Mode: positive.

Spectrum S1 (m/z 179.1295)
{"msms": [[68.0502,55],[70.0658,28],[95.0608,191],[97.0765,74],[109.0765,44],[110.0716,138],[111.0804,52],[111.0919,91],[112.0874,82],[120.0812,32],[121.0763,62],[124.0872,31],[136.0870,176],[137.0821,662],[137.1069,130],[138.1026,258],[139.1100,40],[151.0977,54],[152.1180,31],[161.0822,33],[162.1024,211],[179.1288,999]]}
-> Composition C9H15N4+; not identified further. Estimated probability 0.99. Retention time: 615 s.
Fragment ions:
- m/z 68.0502 C4H6N+ (C5H9N3 lost)
- m/z 70.0658 C4H8N+ (C5H7N3 lost)
- m/z 95.0608 C5H7N2+ (C4H8N2 lost)
- m/z 97.0765 C5H9N2+ (C4H6N2 lost)
- m/z 109.0765 C6H9N2+ (C3H6N2 lost)
- m/z 110.0716 C5H8N3+ (C4H7N lost)
- m/z 111.0919 C6H11N2+ (C3H4N2 lost)
- m/z 112.0874 C5H10N3+ (C4H5N lost)
- m/z 120.0812 C8H10N+ (CH5N3 lost)
- m/z 121.0763 C7H9N2+ (C2H6N2 lost)
- m/z 124.0872 C6H10N3+ (C3H5N lost)
- m/z 136.0870 C7H10N3+ (C2H5N lost)
- m/z 137.0821 C6H9N4+ (C3H6 lost)
- m/z 137.1069 C8H13N2+ (CH2N2 lost)
- m/z 138.1026 C7H12N3+ (C2H3N lost)
- m/z 151.0977 C7H11N4+ (C2H4 lost)
- m/z 152.1180 C8H14N3+ (HCN lost)
- m/z 162.1024 C9H12N3+ (NH3 lost)
- m/z 179.1288 precursor

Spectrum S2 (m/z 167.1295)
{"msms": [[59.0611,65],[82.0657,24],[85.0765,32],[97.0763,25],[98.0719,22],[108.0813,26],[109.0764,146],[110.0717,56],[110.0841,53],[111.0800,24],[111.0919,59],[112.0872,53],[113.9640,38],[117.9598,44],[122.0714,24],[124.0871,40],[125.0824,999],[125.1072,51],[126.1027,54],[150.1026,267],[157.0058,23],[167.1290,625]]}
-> Composition C8H15N4+; not identified further. Estimated probability 1.00. Retention time: 615 s.
Fragment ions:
- m/z 59.0611 C2H7N2+ (C6H8N2 lost)
- m/z 109.0764 C6H9N2+ (C2H6N2 lost)
- m/z 110.0717 C5H8N3+ (C3H7N lost)
- m/z 111.0919 C6H11N2+ (C2H4N2 lost)
- m/z 112.0872 C5H10N3+ (C3H5N lost)
- m/z 124.0871 C6H10N3+ (C2H5N lost)
- m/z 125.0824 C5H9N4+ (C3H6 lost)
- m/z 125.1072 C7H13N2+ (CH2N2 lost)
- m/z 126.1027 C6H12N3+ (C2H3N lost)
- m/z 150.1026 C8H12N3+ (NH3 lost)
- m/z 167.1290 precursor

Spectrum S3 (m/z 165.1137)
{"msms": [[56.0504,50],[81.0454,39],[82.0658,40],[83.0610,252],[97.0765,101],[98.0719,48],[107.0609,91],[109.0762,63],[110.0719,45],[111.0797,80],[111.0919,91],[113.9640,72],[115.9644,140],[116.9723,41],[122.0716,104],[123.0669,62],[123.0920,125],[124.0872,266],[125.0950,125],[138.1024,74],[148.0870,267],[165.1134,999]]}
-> Composition C8H13N4+; not identified further. Estimated probability 0.99. Retention time: 615 s.
Fragment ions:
- m/z 56.0504 C3H6N+ (C5H7N3 lost)
- m/z 81.0454 C4H5N2+ (C4H8N2 lost)
- m/z 82.0658 C5H8N+ (C3H5N3 lost)
- m/z 83.0610 C4H7N2+ (C4H6N2 lost)
- m/z 97.0765 C5H9N2+ (C3H4N2 lost)
- m/z 98.0719 C4H8N3+ (C4H5N lost)
- m/z 107.0609 C6H7N2+ (C2H6N2 lost)
- m/z 109.0762 C6H9N2+ (C2H4N2 lost)
- m/z 110.0719 C5H8N3+ (C3H5N lost)
- m/z 111.0919 C6H11N2+ (C2H2N2 lost)
- m/z 122.0716 C6H8N3+ (C2H5N lost)
- m/z 123.0669 C5H7N4+ (C3H6 lost)
- m/z 123.0920 C7H11N2+ (CH2N2 lost)
- m/z 124.0872 C6H10N3+ (C2H3N lost)
- m/z 138.1024 C7H12N3+ (HCN lost)
- m/z 148.0870 C8H10N3+ (NH3 lost)
- m/z 165.1134 precursor

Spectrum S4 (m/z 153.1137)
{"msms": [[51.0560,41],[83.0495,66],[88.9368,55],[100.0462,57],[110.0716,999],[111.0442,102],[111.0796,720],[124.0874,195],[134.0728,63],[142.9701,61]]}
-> Composition C7H13N4+; not identified further. Estimated probability 0.99. Retention time: 617 s.
Fragment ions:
- m/z 110.0716 C5H8N3+ (C2H5N lost)
- m/z 124.0874 C6H10N3+ (CH3N lost)

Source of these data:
Organism listed for the study: Homo sapiens
Instrument: Q Exactive
Study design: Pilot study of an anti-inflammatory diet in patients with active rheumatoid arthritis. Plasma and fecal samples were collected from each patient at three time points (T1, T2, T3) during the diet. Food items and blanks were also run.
Extract: methanol-water (1:1)
Method: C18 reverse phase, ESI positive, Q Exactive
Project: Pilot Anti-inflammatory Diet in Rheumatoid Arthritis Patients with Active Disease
Tags: rheumatoid arthritis, diet
MassIVE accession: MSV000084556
